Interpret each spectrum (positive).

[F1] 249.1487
strong (>30%): 207.1379 [C13H19O2+ (C2H2O lost)] 187.1480 [C14H19+ (CH2O3 lost)] 123.0804 [C8H11O+] 249.1484 [C15H21O3+ (precursor)] 111.0440 [C6H7O2+] 231.1381 [C15H19O2+ (H2O lost)]
medium (5-30%): 157.1012 [C12H13+ (C3H8O3 lost)] 203.1429 [C14H19O+ (CH2O2 lost)] 185.1325 [C14H17+ (CH2O2 + H2O lost)] 107.0854 [C8H11+]
What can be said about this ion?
Ion formula C15H21O3+; adduct and structure open. (p = 1.00). RT 503 s.

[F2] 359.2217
strong (>30%): 359.2208 [C22H31O4+ (precursor)] 197.1324 [C15H17+] 239.1431 [C17H19O+]
medium (5-30%): 221.1326 281.1898 [C20H25O+ (C2H6O3 lost)] 187.1117 [C13H15O+] 199.1115 [C14H15O+] 215.1431 [C15H19O+] 111.0804 [C7H11O+] 211.1481 [C16H19+]
Which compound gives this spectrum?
Ion formula C22H31O4+; adduct and structure open. (p = 1.00). RT 502 s.

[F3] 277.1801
strong (>30%): 137.0598 [C8H9O2+] 277.1784 [C17H25O3+ (precursor)]
medium (5-30%): 81.0700 [C6H9+] 111.0440 [C6H7O2+] 259.1687 [C17H23O2+ (H2O lost)] 157.0498 231.1749 [C16H23O+ (CH2O2 lost)] 121.1012 [C9H13+] 161.0962 [C11H13O+] 109.0647 [C7H9O+]
Which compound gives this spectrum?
Ion formula C17H25O3+; adduct and structure open. (p = 1.00). RT 536 s.

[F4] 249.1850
strong (>30%): 249.1849 [C16H25O2+ (precursor)]
medium (5-30%): 189.1637 [C14H21+ (C2H4O2 lost)] 163.1481 [C12H19+ (C4H6O2 lost)] 203.1794 [C15H23+ (CH2O2 lost)] 147.1167 [C11H15+] 133.1011 [C10H13+] 221.1900 [C15H25O+ (CO lost)] 161.1325 [C12H17+ (C4H8O2 lost)] 107.0855 [C8H11+] 177.1637 [C13H21+ (C3H4O2 lost)]
What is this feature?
Ion formula C16H25O2+; adduct and structure open. (p = 1.00). RT 539 s.

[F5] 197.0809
strong (>30%): 179.0701 [C10H11O3+ (H2O lost)] 197.0806 [C10H13O4+ (precursor)] 151.0753 [C9H11O2+ (CH2O2 lost)]
medium (5-30%): 155.0701 [C8H11O3+ (C2H2O lost)] 123.0803 [C8H11O+ (C2H2O3 lost)] 133.0647 [C9H9O+ (CH2O2 + H2O lost)]
weak (<5%): 91.0541 [C7H7+] 119.0490 [C8H7O+ (C2H6O3 lost)] 137.0595 [C8H9O2+ (C2H4O2 lost)]
Annotation?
[M+H]+, C10H12O4, COc1cc(O)c(C(C)=O)c(OC)c1, Xanthoxylin [level 2]. Class: Organooxygen compounds. RT 533 s.

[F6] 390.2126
strong (>30%): 173.0809 [C8H13O4+] 373.1862 [C18H29O8+ (NH3 lost)] 155.0703 [C8H11O3+]
medium (5-30%): 111.0440 [C6H7O2+] 129.0548 [C6H9O3+] 355.1900 101.0597 [C5H9O2+] 245.1368 133.1013 [C10H13+] 107.0855 [C8H11+]
Annotation?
C18H32NO8+; most likely C18H28O8 as [M+NH4]+. No structure assigned. (p = 0.91). RT 527 s.

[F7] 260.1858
strong (>30%): 193.1222 [C12H17O2+ (CH9NO2 lost)] 229.1434 [C12H21O4+ (CH5N lost)] 165.1273 [C11H17O+ (C2H9NO3 lost)] 147.1167 [C11H15+]
medium (5-30%): 243.1590 [C13H23O4+ (NH3 lost)] 113.0596 [C6H9O2+] 175.1117 [C12H15O+ (CH11NO3 lost)] 105.0698 [C8H9+] 123.1167 [C9H15+] 225.1485 [C13H21O3+ (H2O + NH3 lost)]
Identity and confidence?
Ion formula C13H26NO4+; adduct and structure open. (p = 1.00). RT 504 s.

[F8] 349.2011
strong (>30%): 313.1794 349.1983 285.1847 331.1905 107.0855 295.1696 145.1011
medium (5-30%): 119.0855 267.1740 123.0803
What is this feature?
No confident match or formula. RT 505 s.

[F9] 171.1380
strong (>30%): 171.1377 [C10H19O2+ (precursor)] 83.0856 [C6H11+ (C4H8O2 lost)]
medium (5-30%): 125.1324 [C9H17+ (CH2O2 lost)] 153.1273 [C10H17O+ (H2O lost)] 95.0855 [C7H11+ (C3H8O2 lost)] 135.1168 [C10H15+ (2 H2O lost)] 101.0597 [C5H9O2+ (C5H10 lost)] 109.1011 [C8H13+ (C2H6O2 lost)] 88.9526 107.0854 [C8H11+ (C2H8O2 lost)]
Annotation?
C10H19O2+; most likely C10H18O2 as [M+H]+. No structure assigned. Likely class: Lactones. (p = 0.97). RT 521 s.

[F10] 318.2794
strong (>30%): 183.1743 [C12H23O+] 318.2783 [C21H36NO+ (precursor)] 91.0542 [C7H7+]
medium (5-30%): 127.1116 [C8H15O+] 226.2164 [C14H28NO+ (C7H8 lost)] 109.1013 [C8H13+] 84.0809 [C5H10N+] 95.0855 [C7H11+]
weak (<5%): 136.1120 [C9H14N+] 212.2370
What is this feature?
Ion formula C21H36NO+; adduct and structure open. Likely class: Benzene and substituted derivatives. (p = 1.00). RT 536 s.

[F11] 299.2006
strong (>30%): 299.2003 [C20H27O2+ (precursor)] 111.0440 [C6H7O2+] 101.0597 [C5H9O2+] 145.1010 [C11H13+] 135.1167 [C10H15+] 95.0855 [C7H11+] 107.0854 [C8H11+] 81.0701 [C6H9+]
medium (5-30%): 105.0698 [C8H9+] 159.1168 [C12H15+]
Annotation?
Ion formula C20H27O2+; adduct and structure open. (p = 1.00). RT 511 s.

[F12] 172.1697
strong (>30%): 172.1694 [C10H22NO+ (precursor)]
medium (5-30%): 88.0757 [C4H10NO+ (C6H12 lost)] 102.0913 [C5H12NO+ (C5H10 lost)]
weak (<5%): 116.1069 [C6H14NO+ (C4H8 lost)] 85.1012 [C6H13+ (C4H9NO lost)] 100.0756 [C5H10NO+ (C5H12 lost)] 95.0855 130.1225 86.0601 83.0856
Which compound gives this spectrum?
C10H22NO+; most likely C10H21NO as [M+H]+. No structure assigned. (p = 1.00). RT 543 s.
Structure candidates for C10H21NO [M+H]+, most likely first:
- 0.20 Decanamide, CCCCCCCCCC(N)=O
- 0.80 not listed

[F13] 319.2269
strong (>30%): 159.1168 [C12H15+] 203.1430 [C14H19O+] 319.2277 [C20H31O3+ (precursor)] 121.1011 [C9H13+] 147.1167 [C11H15+] 145.1011 [C11H13+] 185.1322 [C14H17+] 107.0855 [C8H11+] 119.0854 [C9H11+] 191.1429 [C13H19O+]
What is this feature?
Ion formula C20H31O3+; adduct and structure open. (p = 1.00). RT 502 s.

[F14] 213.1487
strong (>30%): 127.0753 [C7H11O2+ (C5H10O lost)] 195.1379 [C12H19O2+ (H2O lost)]
medium (5-30%): 213.1480 [C12H21O3+ (precursor)] 139.0753 [C8H11O2+ (C4H10O lost)] 83.0856 [C6H11+]
weak (<5%): 109.0649 [C7H9O+] 81.0701 [C6H9+] 111.0805 [C7H11O+] 135.1168 [C10H15+ (C2H6O3 lost)] 153.1274 [C10H17O+ (C2H4O2 lost)]
Annotation?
Ion formula C12H21O3+; adduct and structure open. (p = 1.00). RT 525 s.

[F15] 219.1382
strong (>30%): 177.0909 [C11H13O2+ (C3H6 lost)] 219.1392 [C14H19O2+ (precursor)]
medium (5-30%): 164.0832 [C10H12O2+•] 163.0753 [C10H11O2+ (C4H8 lost)] 203.1431 191.1065 [C12H15O2+ (C2H4 lost)] 121.0648 [C8H9O+ (C6H10O lost)] 149.0960 [C10H13O+ (C4H6O lost)]
weak (<5%): 135.0440 [C8H7O2+ (C6H12 lost)] 149.0596 [C9H9O2+ (C5H10 lost)]
What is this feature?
Ion formula C14H19O2+; adduct and structure open. (p = 0.99). RT 522 s.
Structure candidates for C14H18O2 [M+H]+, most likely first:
- 0.06 2,2,7,7-tetramethyl-3,6-dihydrofuro[3,2-g][1]benzofuran, CC1(C)Cc2ccc3c(c2O1)OC(C)(C)C3
- 0.05 3,8-dimethyl-2,3,4,7,8,9-hexahydropyrano[2,3-g]chromene, CC1COc2cc3c(cc2C1)OCC(C)C3
- 0.04 2,2-dimethyl-7-(2-methylprop-2-enoxy)-3H-1-benzofuran, C=C(C)COc1cccc2c1OC(C)(C)C2
- 0.85 not listed

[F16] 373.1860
strong (>30%): 187.0965 [C9H15O4+] 111.0440 [C6H7O2+] 373.1874 [C18H29O8+ (precursor)]
medium (5-30%): 129.0546 [C6H9O3+] 101.0597 [C5H9O2+] 169.0860 [C9H13O3+] 83.0493 [C5H7O+] 227.1278 [C12H19O4+] 147.0652 [C6H11O4+] 245.1381 [C12H21O5+]
Best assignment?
Ion formula C18H29O8+; adduct and structure open. (p = 0.96). RT 544 s.

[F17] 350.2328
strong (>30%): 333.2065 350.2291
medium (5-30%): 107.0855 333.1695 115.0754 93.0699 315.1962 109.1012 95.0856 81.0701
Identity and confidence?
Unassigned. RT 527 s.

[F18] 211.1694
strong (>30%): 107.0855 [C8H11+] 175.1481 [C13H19+ (2 H2O lost)] 105.0699 [C8H9+] 135.1167 [C10H15+ (C3H8O2 lost)]
medium (5-30%): 193.1586 [C13H21O+ (H2O lost)] 109.1012 [C8H13+] 133.1011 [C10H13+ (C3H10O2 lost)] 119.0855 95.0855 [C7H11+] 81.0700 [C6H9+]
Annotation?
C13H23O2+; most likely C13H22O2 as [M+H]+. No structure assigned. (p = 0.88). RT 543 s.

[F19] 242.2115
strong (>30%): 95.0855 [C7H11+] 109.1012 [C8H13+] 83.0856 [C6H11+] 81.0701 [C6H9+] 189.1636 [C14H21+ (2 H2O + NH3 lost)] 123.1167 [C9H15+] 97.1012 [C7H13+]
medium (5-30%): 242.2123 [C14H28NO2+ (precursor)] 107.0856 [C8H11+] 179.1794 [C13H23+ (CH5NO2 lost)]
Best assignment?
Ion formula C14H28NO2+; adduct and structure open. (p = 1.00). RT 510 s.

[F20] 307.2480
strong (>30%): 115.1117 [C7H15O+] 173.1536 [C10H21O2+] 117.0910 [C6H13O2+] 247.1327 229.1226 289.1799 119.0856 [C9H11+] 107.0856 [C8H11+]
medium (5-30%): 95.0856 [C7H11+] 289.2160
Annotation?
C16H35O5+; most likely C16H34O5 as [M+H]+. No structure assigned. (p = 0.95). RT 545 s.
Structure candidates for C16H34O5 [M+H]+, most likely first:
- 0.09 CCCCOCC(C)OCC(C)OCC(C)OCC(C)O
- 0.04 2-[2-[2-(2-butoxypropoxy)propoxy]propoxy]propan-1-ol, CCCCOC(C)COC(C)COC(C)COC(C)CO
- 0.87 not listed

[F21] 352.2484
strong (>30%): 201.1637 [C15H21+] 229.1588 317.2106 [C20H29O3+ (H2O + NH3 lost)] 299.2005 [C20H27O2+ (2 H2O + NH3 lost)] 257.1536 [C17H21O2+ (C3H13NO2 lost)]
medium (5-30%): 89.0598 271.2057 [C19H27O+ (CH7NO3 lost)] 151.0967 [C6H15O4+] 335.2224 [C20H31O4+ (NH3 lost)] 247.1694 [C16H23O2+]
Best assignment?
C20H34NO4+; most likely C20H30O4 as [M+NH4]+. No structure assigned. (p = 0.96). RT 538 s.

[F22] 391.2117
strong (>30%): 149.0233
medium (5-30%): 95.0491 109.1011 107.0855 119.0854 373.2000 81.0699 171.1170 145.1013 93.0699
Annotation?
Not annotated. RT 500 s.

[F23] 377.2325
strong (>30%): 85.0649 [C5H9O+] 359.2218 [C22H31O4+ (H2O lost)] 377.2326 [C22H33O5+ (precursor)] 239.1430 299.1999 [C20H27O2+ (C2H6O3 lost)] 281.1897 [C20H25O+ (C2H8O4 lost)] 197.1324 [C15H17+]
medium (5-30%): 187.1117 [C13H15O+] 215.1430 [C15H19O+] 111.0803 [C7H11O+]
What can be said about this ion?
Ion formula C22H33O5+; adduct and structure open. (p = 1.00). RT 502 s.

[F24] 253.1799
strong (>30%): 121.1011 [C9H13+] 235.1691 [C15H23O2+ (H2O lost)] 217.1588 [C15H21O+ (2 H2O lost)] 107.0855 [C8H11+] 175.1483 [C13H19+ (C2H6O3 lost)] 95.0855 [C7H11+] 159.1168 [C12H15+ (C3H10O3 lost)] 119.0855 [C9H11+] 133.1011 [C10H13+] 199.1480 [C15H19+ (3 H2O lost)]
Annotation?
C15H25O3+; most likely C15H24O3 as [M+H]+. No structure assigned. (p = 0.95). RT 532 s.

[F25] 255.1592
strong (>30%): 195.1378 [C12H19O2+ (C2H4O2 lost)]
medium (5-30%): 109.1011 [C8H13+] 139.0753 [C8H11O2+] 149.1324 [C11H17+] 151.1481 [C11H19+] 255.1590 [C14H23O4+ (precursor)] 167.1429 [C11H19O+ (C3H4O3 lost)] 137.0961 [C9H13O+] 95.0855 [C7H11+]
weak (<5%): 125.0960 [C8H13O+]
Identity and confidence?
Ion formula C14H23O4+; adduct and structure open. (p = 0.99). RT 508 s.

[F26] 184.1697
strong (>30%): 149.1326 [C11H17+ (H2O + NH3 lost)] 83.0857 [C6H11+] 184.1696 [C11H22NO+ (precursor)] 167.1431 [C11H19O+ (NH3 lost)]
medium (5-30%): 107.0855 [C8H11+ (C3H11NO lost)] 97.0648 [C6H9O+ (C5H13N lost)] 111.0805 [C7H11O+ (C4H11N lost)] 100.0757 [C5H10NO+ (C6H12 lost)] 93.0699 [C7H9+ (C4H13NO lost)] 81.0700 [C6H9+]
Best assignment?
Ion formula C11H22NO+; adduct and structure open. (p = 1.00). RT 544 s.
Structure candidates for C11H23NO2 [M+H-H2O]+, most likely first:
- 0.05 3-hydroxyundecanamide, CCCCCCCCC(O)CC(N)=O
- 0.95 not listed

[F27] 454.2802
strong (>30%): 359.2217 [C22H31O4+ (C2H9NO3 lost)] 239.1431 [C17H19O+]
medium (5-30%): 281.1900 299.2006 197.1324 [C15H17+] 211.1481 [C16H19+] 221.1326 [C17H17+] 187.1117 [C13H15O+] 215.1431 [C15H19O+] 111.0805 [C7H11O+]
Which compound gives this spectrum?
C24H40NO7+; most likely C24H36O7 as [M+NH4]+. No structure assigned. (p = 0.99). RT 501 s.

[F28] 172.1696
strong (>30%): 172.1694 [C10H22NO+ (precursor)]
medium (5-30%): 130.1589 [C8H20N+ (C2H2O lost)] 116.1069 [C6H14NO+ (C4H8 lost)]
Annotation?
C10H22NO+; most likely C10H21NO as [M+H]+. No structure assigned. Likely class: Carboxylic acids and derivatives. (p = 0.99). RT 503 s.
Structure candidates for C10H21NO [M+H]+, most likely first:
- 0.39 N,N-Dibutylacetamide, CCCCN(CCCC)C(C)=O
- 0.61 not listed

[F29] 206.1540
strong (>30%): 206.1539 [C13H20NO+ (precursor)] 133.0647 [C9H9O+ (C4H11N lost)] 135.1167 [C10H15+ (C3H5NO lost)] 100.0757 [C5H10NO+]
medium (5-30%): 153.1273 [C10H17O+ (C3H3N lost)] 97.0648 [C6H9O+] 107.0855 [C8H11+ (C5H9NO lost)] 111.1168 [C8H15+ (C5H5NO lost)] 93.0699 [C7H9+] 170.1539
Best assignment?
Ion formula C13H20NO+; adduct and structure open. Likely class: Benzene and substituted derivatives. (p = 1.00). RT 513 s.

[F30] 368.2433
strong (>30%): 287.2004 [C19H27O2+ (CH7NO3 lost)] 305.2106 [C19H29O3+ (CH5NO2 lost)] 333.2057 [C20H29O4+ (H2O + NH3 lost)] 245.1900 [C17H25O+]
medium (5-30%): 173.1324 [C13H17+] 315.1948 [C20H27O3+ (2 H2O + NH3 lost)] 269.1902 [C19H25O+ (CH9NO4 lost)] 159.1167 [C12H15+] 351.2168 [C20H31O5+ (NH3 lost)] 291.1590 [C17H23O4+ (C3H11NO lost)]
What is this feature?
C20H34NO5+; most likely C20H30O5 as [M+NH4]+. No structure assigned. (p = 0.99). RT 517 s.

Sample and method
Source given for the study: environmental samples
Mass spectrometer: Q Exactive
Preparation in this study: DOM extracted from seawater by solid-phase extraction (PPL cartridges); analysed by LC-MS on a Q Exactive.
Setting: coral reef
Extract: solid-phase extraction (PPL)
Material: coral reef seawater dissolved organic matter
Method: Q Exactive LC-MS
Data set: DOM - Curacao Coral Reef
Tags: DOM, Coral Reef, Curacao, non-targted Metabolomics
